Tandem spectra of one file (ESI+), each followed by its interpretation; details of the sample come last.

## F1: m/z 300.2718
67.055 100 C5H7+ | 55.055 89 C4H7+ | 87.027 84 C4H7S+ | 81.071 80 C6H9+ | 95.086 68 C7H11+ | 101.042 58 C5H9S+ | 283.245 46 | 69.071 45 C5H9+ | 57.071 41 C4H9+ | 62.061 41 | 75.027 36 C3H7S+ | 83.086 36 C6H11+ | 58.996 33 C2H3S+ | 61.011 32 C2H5S+ | 240.269 24 C16H34N+ | 109.101 22 C8H13+ | 86.061 18 | 79.055 12 C6H7+ | 282.243 12 | 123.117 12 C9H15+ | 300.271 12 precursor | 97.102 11 C7H13+ | 93.070 6 C7H9+ | 71.086 6 C5H11+ | 91.055 5 | 73.011 5 C3H5S+ | 53.040 5 C4H5+
Assignment: C18H38NS+; most likely C18H37NS as [M+H]+. No structure assigned. Elutes at 472 s. Energy setting: 60.

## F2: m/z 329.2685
67.055 100 C5H7+ | 81.071 84 C6H9+ | 95.086 79 C7H11+ | 55.055 72 C4H7+ | 69.071 66 C5H9+ | 79.055 64 C6H7+ | 93.070 58 C7H9+ | 279.231 35 | 91.055 34 C7H7+ | 261.221 33 | 121.101 22 C9H13+ | 109.102 22 C8H13+ | 97.065 17 C6H9O+ | 107.086 16 C8H11+ | 105.070 16 C8H9+ | 123.117 15 C9H15+ | 95.050 13 C6H7O+ | 55.019 12 C3H3O+ | 83.086 11 C6H11+ | 98.984 11 | 53.039 11 C4H5+ | 83.050 10 C5H7O+ | 97.101 6 C7H13+ | 71.050 6 C4H7O+ | 119.086 5 C9H11+ | 133.101 5 C10H13+ | 57.034 5 C3H5O+ | 147.117 5 C11H15+
Assignment: C19H37O4+; most likely C19H36O4 as [M+H]+. No structure assigned. Elutes at 474 s. Energy setting: 60.

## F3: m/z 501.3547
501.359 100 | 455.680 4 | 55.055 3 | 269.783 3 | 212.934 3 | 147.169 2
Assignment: Unassigned. Elutes at 476 s. Energy setting: 60.

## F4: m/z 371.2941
81.071 100 C6H9+ | 105.070 87 C8H9+ | 67.055 77 C5H7+ | 91.055 77 C7H7+ | 93.070 74 C7H9+ | 95.086 70 C7H11+ | 79.055 64 C6H7+ | 119.086 60 C9H11+ | 55.055 57 C4H7+ | 107.086 57 C8H11+ | 133.101 39 C10H13+ | 121.101 30 C9H13+ | 109.101 27 C8H13+ | 147.117 24 C11H15+ | 161.132 22 | 69.071 21 C5H9+ | 131.086 20 C10H11+ | 135.117 19 C10H15+ | 95.050 17 C6H7O+ | 145.101 16 C11H13+ | 73.066 16 | 117.070 14 C9H9+ | 149.133 13 | 159.117 12 C12H15+ | 149.096 10 | 115.076 10 | 371.293 9 precursor | 53.039 9 C4H5+
Assignment: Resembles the [M+H]+ spectrum of Ergosterol peroxide (CC(C)C(C)C=CC(C)C1CCC2C1(C)CCC1C23C=CC2(CC(O)CCC12C)OO3, m/z 429.3363); the precursor differs by -C3H6O. So [M+H]+ of C25H38O2. The formula is firmer than the structure. Elutes at 478 s. Energy setting: 60.

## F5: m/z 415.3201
67.055 100 C5H7+ | 81.071 96 C6H9+ | 105.070 91 C8H9+ | 91.055 86 C7H7+ | 95.086 82 C7H11+ | 93.070 80 C7H9+ | 79.055 71 C6H7+ | 119.086 66 C9H11+ | 107.086 53 C8H11+ | 55.055 45 C4H7+ | 109.101 42 C8H13+ | 415.321 40 precursor | 133.101 35 C10H13+ | 121.101 30 C9H13+ | 147.117 29 C11H15+ | 145.101 29 C11H13+ | 117.070 24 C9H9+ | 131.086 23 C10H11+ | 69.071 22 C5H9+ | 135.117 21 C10H15+ | 161.132 18 C12H17+ | 159.117 18 C12H15+ | 101.060 18 | 83.086 18 C6H11+ | 215.179 17 | 149.133 16 | 95.050 14 C6H7O+ | 53.039 13 C4H5+
Assignment: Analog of Enoxolone (CC1(C(=O)O)CCC2(C)CCC3(C)C(=C2C1)CC(=O)C1C2(C)CCC(O)C(C)(C)C2CCC13C); mass difference -56.0262, -C3H4O. Ion C27H43O3+, neutral C27H42O3. Treat the relationship as a lead only. Elutes at 479 s. Energy setting: 60.

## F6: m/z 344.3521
74.061 100 C3H8NO+ | 57.071 18 C4H9+ | 71.086 8 C5H11+ | 56.050 4 C3H6N+
Assignment: C21H46NO2+; most likely C21H45NO2 as [M+H]+. No structure assigned. Elutes at 481 s. Energy setting: 60.
Candidates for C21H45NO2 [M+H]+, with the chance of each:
- 1-amino-3-octadecoxypropan-2-ol, CCCCCCCCCCCCCCCCCCOCC(O)CN (0.10)
- 2-amino-3-octadecoxypropan-1-ol, CCCCCCCCCCCCCCCCCCOCC(N)CO (0.04)
- other (0.86)

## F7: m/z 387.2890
105.070 100 C8H9+ | 91.055 88 C7H7+ | 93.070 66 C7H9+ | 119.086 65 C9H11+ | 81.071 62 C6H9+ | 67.055 55 C5H7+ | 79.055 50 C6H7+ | 95.086 48 C7H11+ | 107.086 46 C8H11+ | 55.055 45 C4H7+ | 165.091 40 C10H13O2+ | 133.101 37 C10H13+ | 131.086 36 C10H11+ | 121.101 33 C9H13+ | 369.277 28 | 145.101 27 C11H13+ | 143.086 27 C11H11+ | 147.117 25 C11H15+ | 95.050 24 C6H7O+ | 109.101 23 C8H13+ | 261.184 13 | 159.116 12 | 69.070 12 C5H9+ | 117.070 11 C9H9+ | 157.101 11 C12H13+ | 99.045 10 C5H7O2+ | 173.131 10 | 135.117 10 C10H15+
Assignment: Ion formula C25H39O3+; adduct and structure open. Elutes at 487 s. Energy setting: 60.

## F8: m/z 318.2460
70.066 100 C4H8N+ | 71.050 60 C4H7O+ | 90.038 54 C3H8NS+ | 57.071 52 C4H9+ | 118.069 52 C5H12NS+ | 136.079 47 C5H14NOS+ | 270.243 41 | 101.042 40 C5H9S+ | 61.011 39 C2H5S+ | 55.055 28 C4H7+ | 300.235 26 | 60.045 23 C2H6NO+ | 71.086 14 C5H11+ | 67.055 14 C5H7+ | 119.053 13 C5H11OS+ | 95.086 9 C7H11+ | 88.076 4 C4H10NO+
Assignment: C17H36NO2S+; most likely C17H35NO2S as [M+H]+. No structure assigned. Elutes at 488 s. Energy setting: 60.
Candidates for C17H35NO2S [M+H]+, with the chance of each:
- N-(1-hydroxy-4-methylsulfanylbutan-2-yl)dodecanamide, CCCCCCCCCCCC(=O)NC(CO)CCSC (0.23)
- other (0.77)

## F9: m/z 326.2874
67.055 100 C5H7+ | 55.055 87 C4H7+ | 81.071 85 C6H9+ | 95.086 60 C7H11+ | 87.027 49 C4H7S+ | 69.071 45 C5H9+ | 79.055 42 C6H7+ | 73.011 29 C3H5S+ | 61.011 27 C2H5S+ | 309.261 23 | 93.070 23 C7H9+ | 83.086 21 C6H11+ | 109.102 20 C8H13+ | 101.042 20 C5H9S+ | 91.055 16 C7H7+ | 326.287 13 precursor | 97.102 13 C7H13+ | 266.284 13 C18H36N+ | 58.996 13 C2H3S+ | 65.039 13 C5H5+ | 74.938 12 | 107.086 12 C8H11+ | 57.071 11 C4H9+ | 98.985 11 | 85.011 6 C4H5S+ | 134.096 6 | 95.049 5 | 121.101 5 C9H13+
Assignment: C20H40NS+; most likely C20H39NS as [M+H]+. No structure assigned. Elutes at 490 s. Energy setting: 60.
Candidates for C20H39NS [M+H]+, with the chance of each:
- CCCCCCCCC=CCCCCCCCC1NCCS1 (in silico) (0.16)
- other (0.84)

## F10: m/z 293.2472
67.055 100 C5H7+ | 81.071 75 C6H9+ | 95.086 51 C7H11+ | 79.055 24 C6H7+ | 93.070 18 C7H9+ | 55.055 16 C4H7+ | 109.102 13 C8H13+ | 91.055 11 C7H7+ | 69.071 11 C5H9+ | 95.050 7 C6H7O+ | 65.039 4 C5H5+ | 107.086 4 C8H11+ | 131.085 4 C10H11+
Assignment: Ion formula C19H33O2+; adduct and structure open. Elutes at 492 s. Energy setting: 60.

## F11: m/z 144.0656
56.050 100 C3H6N+ | 62.930 91 | 126.055 67 C6H8NO2+ | 121.966 62 | 69.034 48 C4H5O+ | 144.066 31 precursor | 74.061 19 C3H8NO+ | 98.061 17 C5H8NO+ | 56.966 12 | 61.929 9 | 120.965 8 | 55.019 7 C3H3O+ | 79.018 5 C5H3O+
Assignment: Ion formula C6H10NO3+; adduct and structure open. Elutes at 492 s. Energy setting: 60.

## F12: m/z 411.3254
105.070 100 C8H9+ | 91.055 96 C7H7+ | 81.071 81 C6H9+ | 79.055 74 C6H7+ | 119.086 71 C9H11+ | 93.070 70 C7H9+ | 95.086 62 C7H11+ | 55.055 62 C4H7+ | 107.086 59 C8H11+ | 121.102 56 C9H13+ | 67.055 50 C5H7+ | 149.096 38 C10H13O+ | 133.101 37 C10H13+ | 69.071 36 C5H9+ | 131.086 29 C10H11+ | 145.101 29 C11H13+ | 175.112 24 C12H15O+ | 159.117 24 C12H15+ | 83.086 24 C6H11+ | 95.050 24 C6H7O+ | 189.127 24 | 129.070 22 C10H9+ | 147.117 14 C11H15+ | 109.101 14 C8H13+ | 117.070 13 C9H9+ | 143.085 11 C11H11+ | 185.132 11 | 411.325 10 precursor
Assignment: Ion formula C28H43O2+; adduct and structure open. Elutes at 492 s. Energy setting: 60.

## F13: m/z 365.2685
123.044 100 C7H7O2+ | 67.055 16 C5H7+ | 55.055 13 C4H7+ | 347.257 11 | 95.050 9 C6H7O+ | 81.070 6 C6H9+ | 69.071 6 C5H9+ | 57.071 5 C4H9+ | 95.086 4 C7H11+ | 111.044 4 C6H7O2+
Assignment: Ion formula C22H37O4+; adduct and structure open. Elutes at 496 s. Energy setting: 60.

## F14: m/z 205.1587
105.070 100 C8H9+ | 91.055 78 C7H7+ | 145.101 49 C11H13+ | 79.055 43 C6H7+ | 117.070 39 C9H9+ | 149.023 39 | 131.086 35 C10H11+ | 119.086 32 C9H11+ | 93.070 28 C7H9+ | 81.071 27 C6H9+ | 67.055 26 C5H7+ | 187.148 24 C14H19+ | 133.101 23 C10H13+ | 107.086 22 C8H11+ | 95.086 22 C7H11+ | 65.039 21 C5H5+ | 55.055 19 C4H7+ | 72.938 19 | 129.070 18 | 159.117 17 C12H15+ | 143.085 17 C11H11+ | 205.159 16 precursor | 189.111 14 | 95.050 14 C6H7O+ | 115.054 13 | 130.078 12 C10H10+• | 113.964 11 | 69.071 11 C5H9+
Assignment: Ion formula C14H21O+; adduct and structure open. Elutes at 498 s. Energy setting: 60.

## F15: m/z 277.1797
57.071 100 C4H9+ | 235.169 76 | 277.180 53 precursor | 179.106 22 | 67.055 20 C5H7+ | 79.055 18 C6H7+ | 91.055 18 C7H7+ | 95.050 14 C6H7O+ | 81.070 13 C6H9+ | 93.070 12 C7H9+ | 53.039 11 C4H5+ | 55.055 11 C4H7+ | 81.034 8 C5H5O+ | 105.070 7 C8H9+ | 95.086 6 C7H11+ | 123.044 5 C7H7O2+ | 107.086 5 C8H11+ | 133.101 5 C10H13+ | 55.019 5 C3H3O+ | 119.086 4 C9H11+
Assignment: Ion formula C17H25O3+; adduct and structure open. Elutes at 516 s. Energy setting: 60.

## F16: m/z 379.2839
123.044 100 C7H7O2+ | 67.055 14 C5H7+ | 55.055 11 C4H7+ | 361.273 9 | 95.050 9 C6H7O+ | 57.071 6 C4H9+ | 69.071 6 C5H9+ | 81.071 5 C6H9+
Assignment: Ion formula C23H39O4+; adduct and structure open. Elutes at 531 s. Energy setting: 60.

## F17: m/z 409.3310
123.044 100 C7H7O2+ | 67.055 50 C5H7+ | 55.055 49 C4H7+ | 81.070 33 C6H9+ | 69.071 33 C5H9+ | 95.086 29 C7H11+ | 391.320 26 | 79.055 17 C6H7+ | 91.055 15 C7H7+ | 105.070 14 C8H9+ | 57.071 14 C4H9+ | 93.070 13 C7H9+ | 95.050 13 C6H7O+ | 111.044 12 C6H7O2+ | 163.075 12 | 109.101 12 C8H13+ | 149.060 11 C9H9O2+ | 83.086 11 C6H11+ | 107.086 10 C8H11+ | 137.060 10 C8H9O2+ | 119.086 9 C9H11+ | 97.102 9 C7H13+ | 121.101 9 C9H13+ | 65.039 7 C5H5+ | 68.998 5 C3HO2+ | 133.101 5 C10H13+ | 123.117 5 C9H15+ | 53.039 4 C4H5+
Assignment: C25H45O4+; most likely C25H44O4 as [M+H]+. No structure assigned. Elutes at 533 s. Energy setting: 60.

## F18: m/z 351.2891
123.044 100 C7H7O2+ | 67.055 13 C5H7+ | 55.055 13 C4H7+ | 95.050 10 C6H7O+ | 57.071 5 C4H9+ | 69.071 5 C5H9+
Assignment: C22H39O3+; most likely C22H38O3 as [M+H]+. No structure assigned. Class: Fatty Acyls. Elutes at 533 s. Energy setting: 60.
Candidates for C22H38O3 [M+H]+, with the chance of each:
- 5-(15-hydroxyhexadecyl)benzene-1,3-diol, CC(O)CCCCCCCCCCCCCCc1cc(O)cc(O)c1 (0.19)
- CCCCCCCCCCCCCCC(O)Cc1cc(O)cc(O)c1 (in silico) (0.10)
- other (0.71)

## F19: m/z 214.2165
214.216 100 precursor | 130.123 23 C7H16NO+ | 57.071 12 C4H9+ | 90.904 5 | 85.102 3 C6H13+ | 149.940 2 | 179.117 1 | 77.982 1 | 55.055 1 C4H7+
Assignment: C13H28NO+; most likely C13H27NO as [M+H]+. No structure assigned. Elutes at 535 s. Energy setting: 60.
Candidates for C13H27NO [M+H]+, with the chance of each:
- N-hexylheptanamide, CCCCCCNC(=O)CCCCCC (0.14)
- other (0.86)

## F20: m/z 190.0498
149.023 100 C8H5O3+ | 65.039 71 C5H5+ | 121.029 33 C7H5O2+ | 121.040 12 | 111.044 10 | 93.034 9 C6H5O+
Assignment: Ion formula C10H8NO3+; adduct and structure open. Elutes at 542 s. Energy setting: 60.

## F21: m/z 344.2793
76.040 100 C2H6NO2+ | 55.055 63 C4H7+ | 69.071 48 C5H9+ | 81.071 27 C6H9+ | 67.055 26 C5H7+ | 57.071 24 C4H9+ | 79.055 17 C6H7+ | 83.086 16 C6H11+ | 97.102 15 C7H13+ | 95.086 10 C7H11+ | 97.065 8 C6H9O+ | 90.056 8 C3H8NO2+ | 121.101 7 C9H13+ | 93.070 7 C7H9+ | 135.117 6 C10H15+ | 109.102 5 C8H13+ | 107.086 4 C8H11+ | 264.041 4 | 243.265 4
Assignment: Ion formula C19H38NO4+; adduct and structure open. Elutes at 544 s. Energy setting: 60.

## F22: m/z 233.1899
91.055 100 C7H7+ | 105.070 97 C8H9+ | 79.055 81 C6H7+ | 119.086 80 C9H11+ | 107.086 70 C8H11+ | 81.070 61 C6H9+ | 67.055 56 C5H7+ | 145.101 54 C11H13+ | 93.070 54 C7H9+ | 55.055 53 C4H7+ | 95.086 49 C7H11+ | 131.085 47 C10H11+ | 215.180 47 C16H23+ | 233.190 45 precursor | 159.117 43 C12H15+ | 133.101 40 C10H13+ | 109.101 35 C8H13+ | 121.102 20 C9H13+ | 117.070 18 C9H9+ | 57.071 12 C4H9+ | 147.117 11 C11H15+ | 135.117 10 C10H15+ | 149.133 10 C11H17+ | 88.064 10 | 67.051 9 | 81.962 8
Assignment: Ion formula C16H25O+; adduct and structure open. Elutes at 544 s. Energy setting: 60.

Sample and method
Organism: Rattus norvegicus
Instrument: Thermo Q Exactive Orbitrap
Run details: time: 2 weeks; dose: 100 mg/kg body weight; material: feces; health: CCl4-induced liver fibrosis; chromatography: Reversed phase; ACQUITY UPLC HSS T3 (100 x 2.1mm, 1.8um)
Study: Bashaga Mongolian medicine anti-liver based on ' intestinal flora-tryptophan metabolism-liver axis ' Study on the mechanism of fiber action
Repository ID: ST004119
